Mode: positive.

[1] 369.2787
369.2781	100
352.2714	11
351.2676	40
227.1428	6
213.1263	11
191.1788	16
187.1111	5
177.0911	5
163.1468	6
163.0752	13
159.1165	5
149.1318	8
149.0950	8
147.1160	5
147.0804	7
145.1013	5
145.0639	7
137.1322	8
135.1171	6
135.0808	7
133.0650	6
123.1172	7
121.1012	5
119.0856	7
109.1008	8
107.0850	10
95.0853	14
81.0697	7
The ion is C25H37O2+. Retention 15.3 min.
Peaks:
- 81.0697 = C6H9+
- 95.0853 = C7H11+
- 107.0850 = C8H11+
- 109.1008 = C8H13+
- 119.0856 = C9H11+
- 121.1012 = C9H13+
- 123.1172 = C9H15+
- 133.0650 = C9H9O+
- 135.0808 = C9H11O+
- 135.1171 = C10H15+
- 137.1322 = C10H17+
- 145.0639 = C10H9O+
- 145.1013 = C11H13+
- 147.0804 = C10H11O+
- 147.1160 = C11H15+
- 149.0950 = C10H13O+
- 149.1318 = C11H17+
- 159.1165 = C12H15+
- 163.0752 = C10H11O2+
- 163.1468 = C12H19+
- 177.0911 = C11H13O2+ (C14H24 lost)
- 187.1111 = C13H15O+ (C12H22O lost)
- 213.1263 = C15H17O+ (C10H20O lost)
- 227.1428 = C16H19O+ (C9H18O lost)
- 351.2676 = C25H35O+ (H2O lost)
- 369.2781 = precursor

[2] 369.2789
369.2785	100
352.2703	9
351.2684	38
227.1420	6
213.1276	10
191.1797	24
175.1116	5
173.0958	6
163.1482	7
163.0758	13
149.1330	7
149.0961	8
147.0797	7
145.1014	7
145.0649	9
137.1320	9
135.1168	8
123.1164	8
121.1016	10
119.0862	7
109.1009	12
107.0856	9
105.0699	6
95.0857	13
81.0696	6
The ion is C25H37O2+. Retention 15.3 min.
Peaks:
- 81.0696 = C6H9+
- 95.0857 = C7H11+
- 105.0699 = C8H9+
- 107.0856 = C8H11+
- 109.1009 = C8H13+
- 119.0862 = C9H11+
- 121.1016 = C9H13+
- 123.1164 = C9H15+
- 135.1168 = C10H15+
- 137.1320 = C10H17+
- 145.0649 = C10H9O+
- 145.1014 = C11H13+
- 147.0797 = C10H11O+
- 149.0961 = C10H13O+
- 149.1330 = C11H17+
- 163.0758 = C10H11O2+
- 163.1482 = C12H19+
- 173.0958 = C12H13O+ (C13H24O lost)
- 175.1116 = C12H15O+ (C13H22O lost)
- 213.1276 = C15H17O+ (C10H20O lost)
- 227.1420 = C16H19O+ (C9H18O lost)
- 351.2684 = C25H35O+ (H2O lost)
- 369.2785 = precursor

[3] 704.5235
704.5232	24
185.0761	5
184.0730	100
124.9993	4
Ion C38H75NO8P+, likely [M+H]+ of C38H74NO8P; structure open. Class: Glycerophospholipids. Retention 15.4 min.
Peaks:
- 124.9993 = C2H6O4P+
- 184.0730 = C5H15NO4P+
- 704.5232 = precursor

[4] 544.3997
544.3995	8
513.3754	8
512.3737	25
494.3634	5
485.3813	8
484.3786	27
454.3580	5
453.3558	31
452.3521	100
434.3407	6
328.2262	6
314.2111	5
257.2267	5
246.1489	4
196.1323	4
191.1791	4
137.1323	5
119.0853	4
Ion C33H54NO5+, likely [M+H]+ of C33H53NO5; structure open. Retention 15.4 min.
Peaks:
- 119.0853 = C9H11+
- 137.1323 = C10H17+
- 196.1323 = C11H18NO2+
- 246.1489 = C15H20NO2+
- 257.2267 = C19H29+
- 314.2111 = C20H28NO2+
- 328.2262 = C21H30NO2+
- 434.3407 = C30H44NO+ (C3H10O4 lost)
- 452.3521 = C30H46NO2+ (C3H8O3 lost)
- 484.3786 = C31H50NO3+ (C2H4O2 lost)
- 494.3634 = C32H48NO3+ (CH6O2 lost)
- 512.3737 = C32H50NO4+ (CH4O lost)
- 544.3995 = precursor

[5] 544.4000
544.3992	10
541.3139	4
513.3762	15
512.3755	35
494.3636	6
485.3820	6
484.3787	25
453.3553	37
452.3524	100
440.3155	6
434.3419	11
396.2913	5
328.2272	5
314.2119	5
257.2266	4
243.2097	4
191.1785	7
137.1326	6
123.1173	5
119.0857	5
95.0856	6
Ion C33H54NO5+, likely [M+H]+ of C33H53NO5; structure open. Retention 15.4 min.
Peaks:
- 95.0856 = C7H11+
- 119.0857 = C9H11+
- 123.1173 = C9H15+
- 137.1326 = C10H17+
- 243.2097 = C18H27+
- 257.2266 = C19H29+
- 314.2119 = C20H28NO2+
- 328.2272 = C21H30NO2+
- 396.2913 = C26H38NO2+ (C7H16O3 lost)
- 434.3419 = C30H44NO+ (C3H10O4 lost)
- 440.3155 = C28H42NO3+ (C5H12O2 lost)
- 452.3524 = C30H46NO2+ (C3H8O3 lost)
- 484.3787 = C31H50NO3+ (C2H4O2 lost)
- 494.3636 = C32H48NO3+ (CH6O2 lost)
- 512.3755 = C32H50NO4+ (CH4O lost)
- 544.3992 = precursor

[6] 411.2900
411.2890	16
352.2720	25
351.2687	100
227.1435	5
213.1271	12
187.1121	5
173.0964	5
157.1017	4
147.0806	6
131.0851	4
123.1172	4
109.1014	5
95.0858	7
The ion is C27H39O3+. Retention 15.5 min.
Peaks:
- 95.0858 = C7H11+
- 109.1014 = C8H13+
- 123.1172 = C9H15+
- 131.0851 = C10H11+
- 147.0806 = C10H11O+
- 157.1017 = C12H13+
- 173.0964 = C12H13O+
- 187.1121 = C13H15O+
- 213.1271 = C15H17O+ (C12H22O2 lost)
- 227.1435 = C16H19O+ (C11H20O2 lost)
- 351.2687 = C25H35O+ (C2H4O2 lost)
- 411.2890 = precursor

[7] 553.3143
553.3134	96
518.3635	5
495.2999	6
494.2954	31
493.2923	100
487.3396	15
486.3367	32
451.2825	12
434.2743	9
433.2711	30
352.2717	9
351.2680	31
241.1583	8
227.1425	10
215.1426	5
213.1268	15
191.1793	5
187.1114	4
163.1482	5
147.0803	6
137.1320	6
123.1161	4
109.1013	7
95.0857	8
The ion is C31H46NaO7+. Retention 15.5 min.
Peaks:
- 95.0857 = C7H11+
- 109.1013 = C8H13+
- 123.1161 = C9H15+
- 137.1320 = C10H17+
- 147.0803 = C10H11O+
- 163.1482 = C12H19+
- 187.1114 = C13H15O+
- 213.1268 = C15H17O+
- 215.1426 = C15H19O+
- 227.1425 = C16H19O+
- 241.1583 = C17H21O+
- 493.2923 = C29H42NaO5+ (C2H4O2 lost)
- 553.3134 = precursor

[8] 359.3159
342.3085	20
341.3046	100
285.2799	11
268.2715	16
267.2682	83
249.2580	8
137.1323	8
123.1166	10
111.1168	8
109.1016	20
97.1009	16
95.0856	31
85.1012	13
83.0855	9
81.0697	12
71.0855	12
[M+H]+ of C21H42O4. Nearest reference: MG 18:0; the fit is partial. (monoacylglycerol). Retention 15.5 min.
Peaks:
- 71.0855 = C5H11+
- 81.0697 = C6H9+
- 83.0855 = C6H11+
- 85.1012 = C6H13+
- 95.0856 = C7H11+
- 97.1009 = C7H13+
- 109.1016 = C8H13+
- 111.1168 = C8H15+
- 123.1166 = C9H15+
- 137.1323 = C10H17+
- 249.2580 = C18H33+ (C3H10O4 lost)
- 267.2682 = C18H35O+ (C3H8O3 lost)
- 285.2799 = C18H37O2+ (C3H6O2 lost)
- 341.3046 = C21H41O3+ (H2O lost)

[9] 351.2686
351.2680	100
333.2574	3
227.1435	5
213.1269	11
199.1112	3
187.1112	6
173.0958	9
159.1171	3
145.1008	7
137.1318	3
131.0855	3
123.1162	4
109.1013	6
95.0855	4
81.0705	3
The ion is C25H35O+. Retention 15.6 min.
Peaks:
- 81.0705 = C6H9+
- 95.0855 = C7H11+
- 109.1013 = C8H13+
- 123.1162 = C9H15+
- 131.0855 = C10H11+
- 137.1318 = C10H17+
- 145.1008 = C11H13+
- 159.1171 = C12H15+ (C13H20O lost)
- 173.0958 = C12H13O+ (C13H22 lost)
- 187.1112 = C13H15O+ (C12H20 lost)
- 199.1112 = C14H15O+ (C11H20 lost)
- 213.1269 = C15H17O+ (C10H18 lost)
- 227.1435 = C16H19O+ (C9H16 lost)
- 333.2574 = C25H33+ (H2O lost)
- 351.2680 = precursor

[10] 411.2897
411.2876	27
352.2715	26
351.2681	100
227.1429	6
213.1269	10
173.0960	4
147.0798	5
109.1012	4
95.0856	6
The ion is C27H39O3+. Retention 15.6 min.
Peaks:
- 95.0856 = C7H11+
- 109.1012 = C8H13+
- 147.0798 = C10H11O+
- 173.0960 = C12H13O+
- 213.1269 = C15H17O+ (C12H22O2 lost)
- 227.1429 = C16H19O+ (C11H20O2 lost)
- 351.2681 = C25H35O+ (C2H4O2 lost)
- 411.2876 = precursor

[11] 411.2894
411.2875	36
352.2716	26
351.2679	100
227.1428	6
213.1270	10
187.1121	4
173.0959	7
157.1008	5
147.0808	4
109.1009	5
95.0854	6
The ion is C27H39O3+. Retention 15.6 min.
Peaks:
- 95.0854 = C7H11+
- 109.1009 = C8H13+
- 147.0808 = C10H11O+
- 157.1008 = C12H13+
- 173.0959 = C12H13O+
- 187.1121 = C13H15O+
- 213.1270 = C15H17O+ (C12H22O2 lost)
- 227.1428 = C16H19O+ (C11H20O2 lost)
- 351.2679 = C25H35O+ (C2H4O2 lost)
- 411.2875 = precursor

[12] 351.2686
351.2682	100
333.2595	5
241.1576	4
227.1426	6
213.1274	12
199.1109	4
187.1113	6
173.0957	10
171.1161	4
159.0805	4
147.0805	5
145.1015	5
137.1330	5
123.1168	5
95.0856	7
The ion is C25H35O+. Retention 15.6 min.
Peaks:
- 95.0856 = C7H11+
- 123.1168 = C9H15+
- 137.1330 = C10H17+
- 145.1015 = C11H13+
- 147.0805 = C10H11O+
- 159.0805 = C11H11O+ (C14H24 lost)
- 171.1161 = C13H15+ (C12H20O lost)
- 173.0957 = C12H13O+ (C13H22 lost)
- 187.1113 = C13H15O+ (C12H20 lost)
- 199.1109 = C14H15O+ (C11H20 lost)
- 213.1274 = C15H17O+ (C10H18 lost)
- 227.1426 = C16H19O+ (C9H16 lost)
- 241.1576 = C17H21O+ (C8H14 lost)
- 333.2595 = C25H33+ (H2O lost)
- 351.2682 = precursor

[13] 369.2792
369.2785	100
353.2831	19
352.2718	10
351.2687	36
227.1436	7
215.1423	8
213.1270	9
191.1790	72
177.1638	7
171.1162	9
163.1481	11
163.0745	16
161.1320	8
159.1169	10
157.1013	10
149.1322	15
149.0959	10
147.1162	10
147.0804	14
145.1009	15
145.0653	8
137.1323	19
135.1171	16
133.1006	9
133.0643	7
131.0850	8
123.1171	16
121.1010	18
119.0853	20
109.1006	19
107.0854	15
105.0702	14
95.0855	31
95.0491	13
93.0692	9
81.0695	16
The ion is C25H37O2+. Retention 15.6 min.
Peaks:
- 81.0695 = C6H9+
- 93.0692 = C7H9+
- 95.0491 = C6H7O+
- 95.0855 = C7H11+
- 105.0702 = C8H9+
- 107.0854 = C8H11+
- 109.1006 = C8H13+
- 119.0853 = C9H11+
- 121.1010 = C9H13+
- 123.1171 = C9H15+
- 131.0850 = C10H11+
- 133.0643 = C9H9O+
- 133.1006 = C10H13+
- 135.1171 = C10H15+
- 137.1323 = C10H17+
- 145.0653 = C10H9O+
- 145.1009 = C11H13+
- 147.0804 = C10H11O+
- 147.1162 = C11H15+
- 149.0959 = C10H13O+
- 149.1322 = C11H17+
- 157.1013 = C12H13+
- 159.1169 = C12H15+
- 161.1320 = C12H17+
- 163.0745 = C10H11O2+
- 163.1481 = C12H19+
- 171.1162 = C13H15+ (C12H22O2 lost)
- 177.1638 = C13H21+ (C12H16O2 lost)
- 213.1270 = C15H17O+ (C10H20O lost)
- 215.1423 = C15H19O+ (C10H18O lost)
- 227.1436 = C16H19O+ (C9H18O lost)
- 351.2687 = C25H35O+ (H2O lost)
- 369.2785 = precursor

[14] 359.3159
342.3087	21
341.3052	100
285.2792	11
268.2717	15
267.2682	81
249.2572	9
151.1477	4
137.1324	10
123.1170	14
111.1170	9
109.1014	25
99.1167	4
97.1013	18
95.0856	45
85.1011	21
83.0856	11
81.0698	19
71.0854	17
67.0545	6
Level 3: C21H42O4 | [M+H]+ | MG 18:0 or isomer. (monoacylglycerol). Retention 15.6 min.
Peaks:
- 67.0545 = C5H7+
- 71.0854 = C5H11+
- 81.0698 = C6H9+
- 83.0856 = C6H11+
- 85.1011 = C6H13+
- 95.0856 = C7H11+
- 97.1013 = C7H13+
- 99.1167 = C7H15+
- 109.1014 = C8H13+
- 111.1170 = C8H15+
- 123.1170 = C9H15+
- 137.1324 = C10H17+
- 151.1477 = C11H19+
- 249.2572 = C18H33+ (C3H10O4 lost)
- 267.2682 = C18H35O+ (C3H8O3 lost)
- 285.2792 = C18H37O2+ (C3H6O2 lost)
- 341.3052 = C21H41O3+ (H2O lost)

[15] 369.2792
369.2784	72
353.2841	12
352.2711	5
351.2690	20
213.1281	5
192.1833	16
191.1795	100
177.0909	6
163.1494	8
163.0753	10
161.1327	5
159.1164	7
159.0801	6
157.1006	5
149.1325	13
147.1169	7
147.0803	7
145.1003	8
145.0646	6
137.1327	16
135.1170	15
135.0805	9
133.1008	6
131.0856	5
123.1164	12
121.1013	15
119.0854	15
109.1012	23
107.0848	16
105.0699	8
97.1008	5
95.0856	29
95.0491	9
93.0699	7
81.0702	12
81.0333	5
The ion is C25H37O2+. Retention 15.6 min.
Peaks:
- 81.0333 = C5H5O+
- 81.0702 = C6H9+
- 93.0699 = C7H9+
- 95.0491 = C6H7O+
- 95.0856 = C7H11+
- 97.1008 = C7H13+
- 105.0699 = C8H9+
- 107.0848 = C8H11+
- 109.1012 = C8H13+
- 119.0854 = C9H11+
- 121.1013 = C9H13+
- 123.1164 = C9H15+
- 131.0856 = C10H11+
- 133.1008 = C10H13+
- 135.0805 = C9H11O+
- 135.1170 = C10H15+
- 137.1327 = C10H17+
- 145.0646 = C10H9O+
- 145.1003 = C11H13+
- 147.0803 = C10H11O+
- 147.1169 = C11H15+
- 149.1325 = C11H17+
- 157.1006 = C12H13+
- 159.0801 = C11H11O+
- 159.1164 = C12H15+
- 161.1327 = C12H17+
- 163.0753 = C10H11O2+
- 177.0909 = C11H13O2+ (C14H24 lost)
- 213.1281 = C15H17O+ (C10H20O lost)
- 351.2690 = C25H35O+ (H2O lost)
- 369.2784 = precursor

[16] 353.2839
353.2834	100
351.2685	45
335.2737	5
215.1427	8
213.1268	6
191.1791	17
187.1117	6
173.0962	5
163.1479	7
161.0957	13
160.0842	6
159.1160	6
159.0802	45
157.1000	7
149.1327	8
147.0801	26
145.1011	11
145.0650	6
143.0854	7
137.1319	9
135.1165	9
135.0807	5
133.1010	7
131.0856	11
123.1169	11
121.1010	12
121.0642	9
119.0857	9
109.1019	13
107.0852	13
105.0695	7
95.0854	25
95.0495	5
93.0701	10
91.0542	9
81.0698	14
The ion is C25H37O+. Retention 15.7 min.
Peaks:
- 81.0698 = C6H9+
- 91.0542 = C7H7+
- 93.0701 = C7H9+
- 95.0495 = C6H7O+
- 95.0854 = C7H11+
- 105.0695 = C8H9+
- 107.0852 = C8H11+
- 109.1019 = C8H13+
- 119.0857 = C9H11+
- 121.0642 = C8H9O+
- 121.1010 = C9H13+
- 123.1169 = C9H15+
- 131.0856 = C10H11+
- 133.1010 = C10H13+
- 135.0807 = C9H11O+
- 135.1165 = C10H15+
- 137.1319 = C10H17+
- 143.0854 = C11H11+
- 145.0650 = C10H9O+
- 145.1011 = C11H13+
- 147.0801 = C10H11O+
- 149.1327 = C11H17+
- 157.1000 = C12H13+ (C13H24O lost)
- 159.0802 = C11H11O+ (C14H26 lost)
- 159.1160 = C12H15+ (C13H22O lost)
- 161.0957 = C11H13O+ (C14H24 lost)
- 163.1479 = C12H19+ (C13H18O lost)
- 173.0962 = C12H13O+ (C13H24 lost)
- 187.1117 = C13H15O+ (C12H22 lost)
- 213.1268 = C15H17O+ (C10H20 lost)
- 215.1427 = C15H19O+ (C10H18 lost)
- 335.2737 = C25H35+ (H2O lost)
- 353.2834 = precursor

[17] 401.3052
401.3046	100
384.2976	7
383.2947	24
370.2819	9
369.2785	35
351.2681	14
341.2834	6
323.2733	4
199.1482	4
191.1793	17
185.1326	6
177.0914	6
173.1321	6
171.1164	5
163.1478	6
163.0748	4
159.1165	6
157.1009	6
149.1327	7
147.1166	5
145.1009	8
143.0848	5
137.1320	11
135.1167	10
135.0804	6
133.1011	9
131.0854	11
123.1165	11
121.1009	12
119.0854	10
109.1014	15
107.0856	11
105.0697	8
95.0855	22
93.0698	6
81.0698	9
Ion C26H41O3+, likely [M+H]+ of C26H40O3; structure open. Retention 15.7 min.
Peaks:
- 81.0698 = C6H9+
- 93.0698 = C7H9+
- 95.0855 = C7H11+
- 105.0697 = C8H9+
- 107.0856 = C8H11+
- 109.1014 = C8H13+
- 119.0854 = C9H11+
- 121.1009 = C9H13+
- 123.1165 = C9H15+
- 131.0854 = C10H11+
- 133.1011 = C10H13+
- 135.0804 = C9H11O+
- 135.1167 = C10H15+
- 137.1320 = C10H17+
- 143.0848 = C11H11+
- 145.1009 = C11H13+
- 147.1166 = C11H15+
- 149.1327 = C11H17+
- 157.1009 = C12H13+
- 159.1165 = C12H15+
- 163.0748 = C10H11O2+
- 163.1478 = C12H19+
- 171.1164 = C13H15+
- 173.1321 = C13H17+
- 177.0914 = C11H13O2+
- 185.1326 = C14H17+
- 199.1482 = C15H19+
- 323.2733 = C24H35+ (C2H6O3 lost)
- 341.2834 = C24H37O+ (C2H4O2 lost)
- 351.2681 = C25H35O+ (CH6O2 lost)
- 369.2785 = C25H37O2+ (CH4O lost)
- 383.2947 = C26H39O2+ (H2O lost)
- 401.3046 = precursor

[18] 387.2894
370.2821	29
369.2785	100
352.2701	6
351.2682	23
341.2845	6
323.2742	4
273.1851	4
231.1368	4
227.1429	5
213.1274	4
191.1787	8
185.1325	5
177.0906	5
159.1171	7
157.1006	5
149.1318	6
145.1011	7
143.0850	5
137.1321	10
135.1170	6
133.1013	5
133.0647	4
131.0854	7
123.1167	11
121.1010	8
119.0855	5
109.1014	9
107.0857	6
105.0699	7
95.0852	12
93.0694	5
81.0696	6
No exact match. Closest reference: Prostaglandin A1, CCCCCC(O)C=CC1C=CC(=O)C1CCCCCCC(=O)O ([M+H-H2O]+ 319.2268), shifted by +68.0626 (+C5H8). 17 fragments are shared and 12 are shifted. That gives C25H39O3+. The link is tentative. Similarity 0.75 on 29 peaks. Retention 15.7 min.
Peaks:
- 81.0696 = C6H9+
- 93.0694 = C7H9+
- 95.0852 = C7H11+
- 105.0699 = C8H9+
- 107.0857 = C8H11+
- 109.1014 = C8H13+
- 119.0855 = C9H11+
- 123.1167 = C9H15+
- 131.0854 = C10H11+
- 133.0647 = C9H9O+
- 133.1013 = C10H13+
- 135.1170 = C10H15+
- 137.1321 = C10H17+
- 143.0850 = C11H11+
- 145.1011 = C11H13+
- 149.1318 = C11H17+
- 157.1006 = C12H13+
- 159.1171 = C12H15+
- 185.1325 = C14H17+
- 213.1274 = C15H17O+ (C10H22O2 lost)
- 323.2742 = C24H35+ (CH2O2 + H2O lost)
- 341.2845 = C24H37O+ (CH2O2 lost)
- 351.2682 = C25H35O+ (2 H2O lost)
- 369.2785 = C25H37O2+ (H2O lost)

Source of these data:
Source: Hyrtios (sponge)
Preparation in this study: Freeze-dried sponge tissue extracted in dichloromethane-methanol 1:1, resuspended in methanol; C18 reversed-phase UPLC, Bruker ImpactII Qq-TOF, positive ESI, data-dependent MS/MS.
Sample metadata: setting: Solomon Islands; material: frozen sponge tissue; method: C18 reversed phase, positive ESI, Bruker ImpactII Qq-TOF; extract: dichloromethane-methanol (1:1)
Title: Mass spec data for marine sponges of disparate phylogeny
